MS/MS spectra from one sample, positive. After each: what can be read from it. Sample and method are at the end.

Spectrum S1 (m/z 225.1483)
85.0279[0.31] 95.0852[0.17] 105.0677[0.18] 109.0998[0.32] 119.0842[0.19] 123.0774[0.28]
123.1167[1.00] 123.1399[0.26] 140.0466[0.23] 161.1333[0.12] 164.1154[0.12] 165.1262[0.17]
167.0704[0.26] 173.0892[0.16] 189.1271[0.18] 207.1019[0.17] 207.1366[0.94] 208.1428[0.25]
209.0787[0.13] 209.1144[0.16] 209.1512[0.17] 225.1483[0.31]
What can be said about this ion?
Ion formula C13H21O3+; adduct and structure open. (p = 0.97). Observed at 2.4 min.
Peak formulas, by exact mass: 85.0279 = C4H5O2+; 95.0852 = C7H11+; 109.0998 = C8H13+; 119.0842 = C9H11+; 123.1167 = C9H15+; 140.0466 = C7H8O3+•; 165.1262 = C11H17O+; 167.0704 = C9H11O3+; 189.1271 = C13H17O+; 207.1366 = C13H19O2+; 225.1483 = C13H21O3+ (precursor)

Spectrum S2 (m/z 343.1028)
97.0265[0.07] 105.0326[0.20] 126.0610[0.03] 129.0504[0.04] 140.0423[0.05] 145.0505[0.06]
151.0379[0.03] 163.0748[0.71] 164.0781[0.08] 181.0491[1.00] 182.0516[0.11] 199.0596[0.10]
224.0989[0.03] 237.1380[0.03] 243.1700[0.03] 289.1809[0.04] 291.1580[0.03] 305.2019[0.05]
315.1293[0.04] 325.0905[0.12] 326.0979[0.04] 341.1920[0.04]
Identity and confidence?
Ion formula C15H19O9+; adduct and structure open. (p = 0.99). Observed at 2.9 min.
Peak formulas, by exact mass: 105.0326 = C7H5O+; 163.0748 = C10H11O2+; 181.0491 = C9H9O4+; 199.0596 = C9H11O5+; 325.0905 = C15H17O8+

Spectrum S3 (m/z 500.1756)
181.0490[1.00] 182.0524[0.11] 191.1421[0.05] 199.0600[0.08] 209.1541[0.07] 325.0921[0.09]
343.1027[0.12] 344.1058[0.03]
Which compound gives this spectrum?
Likely formula C22H26O12 ([M+NH4]+, ion C22H30NO12+). Class: Tannins. (p = 0.97). Observed at 2.9 min.
Possible structures for C22H26O12 [M+NH4]+ (probability): 0.23 4-Hydroxy-2-methoxyphenol 1-O-(6-O-syringoyl)glucoside, COc1cc(O)ccc1OC1OC(COC(=O)c2cc(OC)c(O)c(OC)c2)C(O)C(O)C1O; 0.12 COc1cc(OC2OC(COC(=O)c3cc(OC)c(O)c(OC)c3)C(O)C(O)C2O)ccc1O; 0.65 something else
Peak formulas, by exact mass: 181.0490 = C9H9O4+; 191.1421 = C13H19O+; 199.0600 = C9H11O5+; 209.1541 = C13H21O2+; 325.0921 = C15H17O8+; 343.1027 = C15H19O9+

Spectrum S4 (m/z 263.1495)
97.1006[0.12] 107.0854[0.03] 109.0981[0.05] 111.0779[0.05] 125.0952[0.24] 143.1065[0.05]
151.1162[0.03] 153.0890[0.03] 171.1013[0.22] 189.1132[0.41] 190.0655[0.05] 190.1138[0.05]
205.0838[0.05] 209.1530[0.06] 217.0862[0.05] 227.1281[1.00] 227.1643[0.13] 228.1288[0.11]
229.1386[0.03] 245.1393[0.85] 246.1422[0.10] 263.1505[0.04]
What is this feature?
Ion formula C12H23O6+; adduct and structure open. This ion alone may not settle the call. (p = 0.94). Observed at 3.1 min.
Peak formulas, by exact mass: 97.1006 = C7H13+; 125.0952 = C8H13O+; 143.1065 = C8H15O2+; 171.1013 = C9H15O3+; 227.1281 = C12H19O4+; 263.1505 = C12H23O6+ (precursor)

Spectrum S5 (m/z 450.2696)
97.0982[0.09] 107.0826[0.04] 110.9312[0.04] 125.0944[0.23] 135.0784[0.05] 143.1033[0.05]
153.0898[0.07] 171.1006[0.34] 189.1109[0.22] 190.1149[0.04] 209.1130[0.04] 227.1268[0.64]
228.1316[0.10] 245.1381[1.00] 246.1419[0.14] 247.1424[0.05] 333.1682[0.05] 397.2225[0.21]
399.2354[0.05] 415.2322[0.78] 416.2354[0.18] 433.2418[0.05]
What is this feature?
Best ion formula, uncertain: C21H40NO9+. Observed at 4.4 min.
Peak formulas, by exact mass: 153.0898 = C9H13O2+; 171.1006 = C9H15O3+; 189.1109 = C9H17O4+; 227.1268 = C12H19O4+; 245.1381 = C12H21O5+; 333.1682 = C19H25O5+; 397.2225 = C21H33O7+; 415.2322 = C21H35O8+; 433.2418 = C21H37O9+

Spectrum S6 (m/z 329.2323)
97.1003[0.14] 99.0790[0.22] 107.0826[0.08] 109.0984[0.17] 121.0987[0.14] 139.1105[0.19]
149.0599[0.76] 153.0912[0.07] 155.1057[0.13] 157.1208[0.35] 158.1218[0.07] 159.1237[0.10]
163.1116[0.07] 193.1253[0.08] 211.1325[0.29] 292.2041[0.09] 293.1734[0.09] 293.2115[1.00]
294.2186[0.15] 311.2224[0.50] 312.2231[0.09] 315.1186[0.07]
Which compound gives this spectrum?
Ion formula C18H33O5+; adduct and structure open. (p = 0.98). Observed at 4.5 min.
Peak formulas, by exact mass: 97.1003 = C7H13+; 139.1105 = C9H15O+; 149.0599 = C9H9O2+; 153.0912 = C9H13O2+; 155.1057 = C9H15O2+; 157.1208 = C9H17O2+; 163.1116 = C11H15O+; 211.1325 = C12H19O3+; 293.2115 = C18H29O3+; 294.2186 = C18H30O3+•

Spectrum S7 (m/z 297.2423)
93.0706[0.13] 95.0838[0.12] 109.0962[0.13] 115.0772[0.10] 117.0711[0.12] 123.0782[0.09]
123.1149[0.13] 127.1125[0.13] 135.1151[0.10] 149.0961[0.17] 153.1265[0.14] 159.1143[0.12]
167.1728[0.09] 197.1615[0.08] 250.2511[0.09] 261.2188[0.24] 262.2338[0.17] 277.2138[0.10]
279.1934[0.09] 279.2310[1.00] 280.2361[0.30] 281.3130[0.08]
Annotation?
Ion formula C18H33O3+; adduct and structure open. (p = 0.99). Observed at 5.0 min.
Peak formulas, by exact mass: 149.0961 = C10H13O+; 153.1265 = C10H17O+; 261.2188 = C18H29O+; 279.2310 = C18H31O2+

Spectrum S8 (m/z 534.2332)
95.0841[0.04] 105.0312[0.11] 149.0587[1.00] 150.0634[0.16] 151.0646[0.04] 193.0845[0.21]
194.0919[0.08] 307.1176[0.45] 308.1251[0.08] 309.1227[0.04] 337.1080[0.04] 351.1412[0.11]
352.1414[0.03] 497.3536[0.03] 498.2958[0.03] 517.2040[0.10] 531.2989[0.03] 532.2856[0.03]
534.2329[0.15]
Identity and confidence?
Likely formula C27H32O10 ([M+NH4]+, ion C27H36NO10+). (p = 0.93). Observed at 5.9 min.
Possible structures for C27H32O10 [M+NH4]+ (probability): 0.20 O=C(CCCC(=O)OCCOCCOC(=O)c1ccccc1)OCCOCCOC(=O)c1ccccc1 (in silico); 0.80 something else
Peak formulas, by exact mass: 149.0587 = C9H9O2+; 193.0845 = C11H13O3+; 307.1176 = C16H19O6+; 308.1251 = C19H18NO3+; 351.1412 = C18H23O7+; 517.2040 = C27H33O10+; 534.2329 = C27H36NO10+ (precursor)

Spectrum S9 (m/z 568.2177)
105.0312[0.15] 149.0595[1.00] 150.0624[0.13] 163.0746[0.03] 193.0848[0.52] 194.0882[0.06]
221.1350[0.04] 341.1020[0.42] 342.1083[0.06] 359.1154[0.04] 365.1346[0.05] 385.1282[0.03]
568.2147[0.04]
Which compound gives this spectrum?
Likely formula C30H30O10 ([M+NH4]+, ion C30H34NO10+). Class: Benzene and substituted derivatives. (p = 0.95). Observed at 6.1 min.
Possible structures for C30H30O10 [M+NH4]+ (probability): 0.15 O=C(OCCOCCOC(=O)c1ccccc1C(=O)OCCOCCOC(=O)c1ccccc1)c1ccccc1 (in silico); 0.06 O=C(OCCOCCOC(=O)c1ccc(C(=O)OCCOCCOC(=O)c2ccccc2)cc1)c1ccccc1 (in silico); 0.79 something else
Peak formulas, by exact mass: 149.0595 = C9H9O2+; 193.0848 = C11H13O3+; 341.1020 = C19H17O6+; 365.1346 = C22H21O5+; 568.2147 = C30H34NO10+ (precursor)

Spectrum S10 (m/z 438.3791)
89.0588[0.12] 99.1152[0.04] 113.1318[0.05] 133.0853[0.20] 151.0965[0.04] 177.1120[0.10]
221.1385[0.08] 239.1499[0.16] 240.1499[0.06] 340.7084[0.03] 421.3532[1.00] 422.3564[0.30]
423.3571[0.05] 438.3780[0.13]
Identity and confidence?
Likely formula C23H48O6 ([M+NH4]+, ion C23H52NO6+). (p = 0.96). Observed at 6.7 min.
Possible structures for C23H48O6 [M+NH4]+ (probability): 0.37 2-[2-[2-[2-(2-tridecoxyethoxy)ethoxy]ethoxy]ethoxy]ethanol, CCCCCCCCCCCCCOCCOCCOCCOCCOCCO; 0.03 CCCCCCCCCCC(C)COCCOCCOCCOCCOCCO (in silico); 0.60 something else
Peak formulas, by exact mass: 113.1318 = C8H17+; 421.3532 = C23H49O6+; 438.3780 = C23H52NO6+ (precursor)

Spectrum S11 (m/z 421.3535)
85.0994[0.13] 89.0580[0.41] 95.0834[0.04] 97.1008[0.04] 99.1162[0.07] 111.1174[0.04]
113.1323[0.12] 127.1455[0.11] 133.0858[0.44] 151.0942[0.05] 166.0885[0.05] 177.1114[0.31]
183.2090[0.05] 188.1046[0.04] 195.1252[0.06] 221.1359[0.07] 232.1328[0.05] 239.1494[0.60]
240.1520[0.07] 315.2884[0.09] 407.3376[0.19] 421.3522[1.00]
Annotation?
Likely formula C23H48O6 ([M+H]+, ion C23H49O6+). (p = 0.93). Observed at 6.8 min.
Possible structures for C23H48O6 [M+H]+ (probability): 0.46 2-[2-[2-[2-(2-tridecoxyethoxy)ethoxy]ethoxy]ethoxy]ethanol, CCCCCCCCCCCCCOCCOCCOCCOCCOCCO; 0.04 CC(C)CC(C)CC(C)CC(C)COCCOCCOCCOCCOCCO; 0.03 CC(C)CC(C)CCCC(C)CCOCCOCCOCCOCCOCCO; 0.47 something else
Peak formulas, by exact mass: 97.1008 = C7H13+; 99.1162 = C7H15+; 111.1174 = C8H15+; 113.1323 = C8H17+; 183.2090 = C13H27+; 239.1494 = C10H23O6+; 315.2884 = C19H39O3+; 407.3376 = C22H47O6+; 421.3522 = C23H49O6+ (precursor)

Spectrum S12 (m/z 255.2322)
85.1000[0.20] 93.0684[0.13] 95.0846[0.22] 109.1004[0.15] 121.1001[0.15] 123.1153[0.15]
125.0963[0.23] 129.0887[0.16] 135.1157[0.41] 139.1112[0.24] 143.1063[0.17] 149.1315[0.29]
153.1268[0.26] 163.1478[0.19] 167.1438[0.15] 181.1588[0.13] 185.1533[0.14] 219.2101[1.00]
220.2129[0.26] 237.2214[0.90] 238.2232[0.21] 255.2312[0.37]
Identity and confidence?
Ion formula C16H31O2+; adduct and structure open. (p = 1.00). Observed at 7.2 min.
Peak formulas, by exact mass: 85.1000 = C6H13+; 95.0846 = C7H11+; 109.1004 = C8H13+; 121.1001 = C9H13+; 125.0963 = C8H13O+; 135.1157 = C10H15+; 139.1112 = C9H15O+; 143.1063 = C8H15O2+; 153.1268 = C10H17O+; 181.1588 = C12H21O+; 185.1533 = C11H21O2+; 219.2101 = C16H27+; 237.2214 = C16H29O+; 255.2312 = C16H31O2+ (precursor)

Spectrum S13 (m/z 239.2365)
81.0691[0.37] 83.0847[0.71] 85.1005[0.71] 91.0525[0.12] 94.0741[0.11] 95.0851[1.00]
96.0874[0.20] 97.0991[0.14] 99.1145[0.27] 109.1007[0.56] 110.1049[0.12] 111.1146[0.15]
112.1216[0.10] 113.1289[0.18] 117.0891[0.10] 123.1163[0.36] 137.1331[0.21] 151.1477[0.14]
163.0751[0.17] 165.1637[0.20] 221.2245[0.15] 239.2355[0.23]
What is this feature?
Ion formula C16H31O+; adduct and structure open. (p = 1.00). Observed at 7.7 min.
Peak formulas, by exact mass: 81.0691 = C6H9+; 83.0847 = C6H11+; 85.1005 = C6H13+; 95.0851 = C7H11+; 109.1007 = C8H13+; 123.1163 = C9H15+; 151.1477 = C11H19+; 165.1637 = C12H21+; 221.2245 = C16H29+; 239.2355 = C16H31O+ (precursor)

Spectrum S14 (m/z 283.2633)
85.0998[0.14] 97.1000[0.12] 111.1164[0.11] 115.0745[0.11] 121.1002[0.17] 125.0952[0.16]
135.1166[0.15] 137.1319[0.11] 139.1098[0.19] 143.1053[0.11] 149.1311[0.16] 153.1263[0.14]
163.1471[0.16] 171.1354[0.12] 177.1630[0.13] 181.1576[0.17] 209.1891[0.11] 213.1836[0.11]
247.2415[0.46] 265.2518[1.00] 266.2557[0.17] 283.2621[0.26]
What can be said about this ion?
Ion formula C18H35O2+; adduct and structure open. (p = 1.00). Observed at 7.8 min.
Peak formulas, by exact mass: 97.1000 = C7H13+; 111.1164 = C8H15+; 115.0745 = C6H11O2+; 121.1002 = C9H13+; 125.0952 = C8H13O+; 135.1166 = C10H15+; 137.1319 = C10H17+; 143.1053 = C8H15O2+; 149.1311 = C11H17+; 153.1263 = C10H17O+; 181.1576 = C12H21O+; 209.1891 = C14H25O+; 213.1836 = C13H25O2+; 247.2415 = C18H31+; 265.2518 = C18H33O+; 283.2621 = C18H35O2+ (precursor)

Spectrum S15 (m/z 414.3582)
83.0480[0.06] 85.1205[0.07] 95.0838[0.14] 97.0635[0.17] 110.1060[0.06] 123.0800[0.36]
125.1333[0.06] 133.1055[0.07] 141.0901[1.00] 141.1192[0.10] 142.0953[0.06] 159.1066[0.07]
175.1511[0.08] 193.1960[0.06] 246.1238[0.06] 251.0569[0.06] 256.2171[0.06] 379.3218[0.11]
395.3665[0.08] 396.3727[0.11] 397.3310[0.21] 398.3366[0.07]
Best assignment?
Ion formula C24H48NO4+; adduct and structure open. (p = 0.99). Observed at 8.4 min.
Peak formulas, by exact mass: 83.0480 = C5H7O+; 97.0635 = C6H9O+; 123.0800 = C8H11O+; 141.0901 = C8H13O2+; 397.3310 = C24H45O4+

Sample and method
Source: Homo sapiens
Acquired on: maXis
Preparation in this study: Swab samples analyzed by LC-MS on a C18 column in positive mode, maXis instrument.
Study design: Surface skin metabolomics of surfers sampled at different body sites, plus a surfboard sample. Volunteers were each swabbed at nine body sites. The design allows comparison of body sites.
Material: skin swab, eye
Method: C18 column, positive mode, maXis
Project: Surferbiome London
Tags: surferbiome, american gut
